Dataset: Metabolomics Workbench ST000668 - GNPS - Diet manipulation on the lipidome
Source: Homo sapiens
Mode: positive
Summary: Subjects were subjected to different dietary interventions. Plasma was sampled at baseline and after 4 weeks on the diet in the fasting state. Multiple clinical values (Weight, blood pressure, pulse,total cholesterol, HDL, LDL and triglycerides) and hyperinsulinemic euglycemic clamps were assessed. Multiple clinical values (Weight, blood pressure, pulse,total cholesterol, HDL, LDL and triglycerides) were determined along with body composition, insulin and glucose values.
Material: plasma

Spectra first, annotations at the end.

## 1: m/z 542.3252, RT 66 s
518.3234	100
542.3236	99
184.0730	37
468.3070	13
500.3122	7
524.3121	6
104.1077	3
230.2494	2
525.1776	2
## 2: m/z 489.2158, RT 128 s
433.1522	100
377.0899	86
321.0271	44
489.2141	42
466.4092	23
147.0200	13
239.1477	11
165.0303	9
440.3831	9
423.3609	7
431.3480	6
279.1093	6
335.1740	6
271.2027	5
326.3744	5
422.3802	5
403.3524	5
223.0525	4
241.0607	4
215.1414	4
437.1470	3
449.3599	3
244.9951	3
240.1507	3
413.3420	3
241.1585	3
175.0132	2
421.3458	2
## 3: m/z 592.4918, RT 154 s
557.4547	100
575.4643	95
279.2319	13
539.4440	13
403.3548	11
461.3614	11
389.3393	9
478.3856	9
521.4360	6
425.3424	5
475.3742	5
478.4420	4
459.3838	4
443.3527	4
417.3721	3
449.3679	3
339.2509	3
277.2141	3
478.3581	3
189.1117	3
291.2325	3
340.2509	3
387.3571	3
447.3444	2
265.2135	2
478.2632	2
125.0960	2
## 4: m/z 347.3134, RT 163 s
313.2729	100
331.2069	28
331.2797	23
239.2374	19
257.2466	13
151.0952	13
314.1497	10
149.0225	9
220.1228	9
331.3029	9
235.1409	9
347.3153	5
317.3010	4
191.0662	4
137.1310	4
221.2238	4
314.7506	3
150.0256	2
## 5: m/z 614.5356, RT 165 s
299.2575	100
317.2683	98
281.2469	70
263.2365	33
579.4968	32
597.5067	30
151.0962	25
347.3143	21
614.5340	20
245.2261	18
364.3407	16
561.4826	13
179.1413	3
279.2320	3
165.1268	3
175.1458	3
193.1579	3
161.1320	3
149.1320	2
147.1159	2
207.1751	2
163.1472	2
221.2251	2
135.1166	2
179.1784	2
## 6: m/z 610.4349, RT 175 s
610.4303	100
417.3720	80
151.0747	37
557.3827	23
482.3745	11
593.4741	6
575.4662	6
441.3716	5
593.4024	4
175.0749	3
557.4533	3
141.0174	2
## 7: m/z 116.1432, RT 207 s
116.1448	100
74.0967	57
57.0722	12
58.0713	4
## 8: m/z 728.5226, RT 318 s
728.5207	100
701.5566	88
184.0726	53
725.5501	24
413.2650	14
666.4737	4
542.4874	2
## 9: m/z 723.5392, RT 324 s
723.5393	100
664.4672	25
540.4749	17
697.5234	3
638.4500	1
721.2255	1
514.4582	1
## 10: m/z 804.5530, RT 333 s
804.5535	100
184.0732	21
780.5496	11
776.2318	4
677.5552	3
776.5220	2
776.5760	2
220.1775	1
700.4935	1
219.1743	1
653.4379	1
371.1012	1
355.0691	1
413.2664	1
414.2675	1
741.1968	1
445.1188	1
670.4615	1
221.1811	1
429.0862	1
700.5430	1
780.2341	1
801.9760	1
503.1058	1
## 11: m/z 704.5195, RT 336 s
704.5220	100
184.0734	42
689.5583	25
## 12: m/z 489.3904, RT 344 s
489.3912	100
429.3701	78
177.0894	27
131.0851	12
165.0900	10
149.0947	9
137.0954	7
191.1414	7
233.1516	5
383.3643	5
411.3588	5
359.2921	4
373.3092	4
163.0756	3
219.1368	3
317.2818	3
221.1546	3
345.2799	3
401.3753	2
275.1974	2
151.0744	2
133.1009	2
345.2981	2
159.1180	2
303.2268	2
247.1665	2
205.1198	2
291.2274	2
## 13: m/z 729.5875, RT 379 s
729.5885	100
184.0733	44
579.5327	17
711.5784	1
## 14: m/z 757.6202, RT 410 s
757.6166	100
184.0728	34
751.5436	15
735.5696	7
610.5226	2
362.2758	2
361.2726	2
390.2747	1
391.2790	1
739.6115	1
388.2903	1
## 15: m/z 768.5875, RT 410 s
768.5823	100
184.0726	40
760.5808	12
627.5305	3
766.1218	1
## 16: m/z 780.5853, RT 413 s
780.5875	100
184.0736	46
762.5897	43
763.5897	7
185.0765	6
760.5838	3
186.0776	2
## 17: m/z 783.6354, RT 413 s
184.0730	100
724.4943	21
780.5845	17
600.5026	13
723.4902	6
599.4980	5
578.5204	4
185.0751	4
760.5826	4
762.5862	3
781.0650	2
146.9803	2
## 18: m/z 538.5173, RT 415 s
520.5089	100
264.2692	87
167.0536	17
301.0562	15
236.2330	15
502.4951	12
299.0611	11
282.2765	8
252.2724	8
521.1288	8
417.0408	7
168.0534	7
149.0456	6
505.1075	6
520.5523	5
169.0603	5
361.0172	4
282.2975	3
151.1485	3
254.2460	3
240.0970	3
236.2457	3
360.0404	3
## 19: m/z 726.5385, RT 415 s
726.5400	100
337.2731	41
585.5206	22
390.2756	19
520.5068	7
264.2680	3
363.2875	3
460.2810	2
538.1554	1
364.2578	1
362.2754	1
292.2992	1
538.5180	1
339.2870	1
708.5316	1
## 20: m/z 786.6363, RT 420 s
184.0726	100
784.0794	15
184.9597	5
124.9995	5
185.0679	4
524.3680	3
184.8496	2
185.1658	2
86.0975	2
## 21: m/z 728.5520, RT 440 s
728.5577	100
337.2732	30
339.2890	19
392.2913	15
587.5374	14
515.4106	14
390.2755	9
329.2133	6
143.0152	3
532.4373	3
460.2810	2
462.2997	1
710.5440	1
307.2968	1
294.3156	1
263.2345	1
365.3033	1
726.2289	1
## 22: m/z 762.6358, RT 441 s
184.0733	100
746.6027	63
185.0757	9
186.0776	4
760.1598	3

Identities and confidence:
1 (542.3252): Lipid: LPC 20:5 (C28H48NO7P, [M+H]+).
Peak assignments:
- 184.0730 C5H15NO4P+
- 500.3122 C26H47NO6P+
- 524.3121 C28H47NO6P+
- 542.3236 C28H49NO7P+ precursor
2 (489.2158): Unknown.
3 (592.4918): Likely formula C36H62O5 ([M+NH4]+, ion C36H66NO5+). (p = 0.91).
Peak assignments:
- 279.2319 C18H31O2+
- 389.3393 C26H45O2+
- 403.3548 C27H47O2+
- 459.3838 C30H51O3+
- 461.3614 C29H49O4+
- 478.3856 C29H52NO4+
- 478.4420 C34H56N+
- 521.4360 C36H57O2+
- 539.4440 C36H59O3+
- 557.4547 C36H61O4+
- 575.4643 C36H63O5+
4 (347.3134): Composition C20H43O4+; not identified further. This ion alone may not settle the call.
Peak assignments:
- 257.2466 C16H33O2+
- 313.2729 C19H37O3+
- 347.3153 C20H43O4+ precursor
5 (614.5356): Composition C36H72NO6+; not identified further.
Peak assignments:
- 151.0962 C6H15O4+
- 245.2261 C18H29+
- 263.2365 C18H31O+
- 281.2469 C18H33O2+
- 299.2575 C18H35O3+
- 317.2683 C18H37O4+
- 347.3143 C20H43O4+
- 579.4968 C36H67O5+
- 597.5067 C36H69O6+
- 614.5340 C36H72NO6+ precursor
6 (610.4349): Likely formula C34H56O8 ([M+NH4]+, ion C34H60NO8+). (p = 1.00).
Ranked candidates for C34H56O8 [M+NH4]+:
- Cc1c(OC2OC(C(=O)O)C(O)C(O)C2O)cc2c(c1C)OC(C)(CCCC(C)CCCC(C)CCCC(C)C)CC2 (in silico) 19%
- not listed 81%
Peak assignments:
- 151.0747 C9H11O2+
- 417.3720 C28H49O2+
- 441.3716 C30H49O2+
- 482.3745 C32H50O3+•
- 557.3827 C34H53O6+
- 593.4024 C34H57O8+
- 610.4303 C34H60NO8+ precursor
7 (116.1432): Likely formula C7H17N ([M+H]+, ion C7H18N+).
Ranked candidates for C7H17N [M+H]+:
- Butylisopropylamine, CCCCNC(C)C 27%
- Heptylamine, CCCCCCCN 9%
- 3,4-dimethylpentan-2-amine, CC(C)C(C)C(C)N 7%
- not listed 57%
Peak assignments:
- 74.0967 C4H12N+
8 (728.5226): PC 32:3, C40H74NO8P, [M+H]+; phosphatidylcholine by its class-specific fragments.
Peak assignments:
- 184.0726 C5H15NO4P+
- 413.2650 C19H42O7P+
- 728.5207 C40H75NO8P+ precursor
9 (723.5392): Likely formula C39H77N2O6P ([M+Na]+, ion C39H77N2NaO6P+).
Peak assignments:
- 664.4672 C36H68NNaO6P+
- 723.5393 C39H77N2NaO6P+ precursor
10 (804.5530): Level 3: PC 38:7 | C46H78NO8P | [M+H]+. Only the total of carbons and double bonds is known.
Peak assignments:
- 184.0732 C5H15NO4P+
- 219.1743 C15H23O+
- 776.5220 C44H75NO8P+
- 804.5535 C46H79NO8P+ precursor
11 (704.5195): Lipid PC 30:1 (C38H74NO8P, [M+H]+); chains and positions are not fixed.
Peak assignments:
- 184.0734 C5H15NO4P+
- 704.5220 C38H75NO8P+ precursor
12 (489.3904): Composition C31H53O4+; not identified further.
Peak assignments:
- 131.0851 C10H11+
- 137.0954 C9H13O+
- 163.0756 C10H11O2+
- 165.0900 C10H13O2+
- 359.2921 C24H39O2+
- 373.3092 C25H41O2+
- 383.3643 C28H47+
- 429.3701 C29H49O2+
- 489.3912 C31H53O4+ precursor
13 (729.5875): [M+H]+ of SM 36:2;O2, C41H81N2O6P (rule-based lipid annotation). Only the total of carbons and double bonds is known.
Peak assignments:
- 184.0733 C5H15NO4P+
- 729.5885 C41H82N2O6P+ precursor
14 (757.6202): Lipid: SM 38:2;O2 (C43H85N2O6P, [M+H]+). Only the total of carbons and double bonds is known.
Peak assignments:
- 184.0728 C5H15NO4P+
- 361.2726 C23H37O3+
- 390.2747 C20H41NO4P+
- 757.6166 C43H86N2O6P+ precursor
15 (768.5875): Level 3: PC O-36:4 | C44H82NO7P | [M+H]+.
Peak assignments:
- 184.0726 C5H15NO4P+
- 627.5305 C41H71O4+
- 768.5823 C44H83NO7P+ precursor
16 (780.5853): Composition C45H83NO7P+; not identified further. Likely class: Glycerophospholipids.
Peak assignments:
- 184.0736 C5H15NO4P+
- 763.5897 C45H82NO6P+•
- 780.5875 C45H83NO7P+ precursor
17 (783.6354): Likely formula C45H87N2O6P ([M+H]+, ion C45H88N2O6P+).
Peak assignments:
- 184.0730 C5H15NO4P+
18 (538.5173): ceramide; Cer 18:1;O2/16:0; C34H67NO3; [M+H]+.
Peak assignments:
- 264.2692 C18H34N+
- 502.4951 C34H64NO+
- 520.5089 C34H66NO2+
19 (726.5385): Lipid PE O-36:4 (C41H76NO7P, [M+H]+); chains and positions are not fixed.
Peak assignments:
- 264.2680 C18H34N+
- 337.2731 C21H37O3+
- 363.2875 C23H39O3+
- 390.2756 C20H41NO4P+
- 460.2810 C23H43NO6P+
- 520.5068 C34H66NO2+
- 585.5206 C39H69O3+
- 726.5400 C41H77NO7P+ precursor
20 (786.6363): Level 4: C45H89NO7P+.
Peak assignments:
- 124.9995 C2H6O4P+
- 184.0726 C5H15NO4P+
21 (728.5520): Likely formula C41H78NO7P ([M+H]+, ion C41H79NO7P+). (p = 0.96).
Peak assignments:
- 337.2732 C21H37O3+
- 339.2890 C21H39O3+
- 390.2755 C20H41NO4P+
- 392.2913 C20H43NO4P+
- 460.2810 C23H43NO6P+
- 462.2997 C23H45NO6P+
- 532.4373 C33H58NO4+
- 587.5374 C39H71O3+
- 710.5440 C41H77NO6P+
- 728.5577 C41H79NO7P+ precursor
22 (762.6358): ether phosphatidylcholine; PC O-35:0; C43H88NO7P; [M+H]+. Only the total of carbons and double bonds is known.
Peak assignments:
- 184.0733 C5H15NO4P+
- 746.6027 C42H85NO7P+
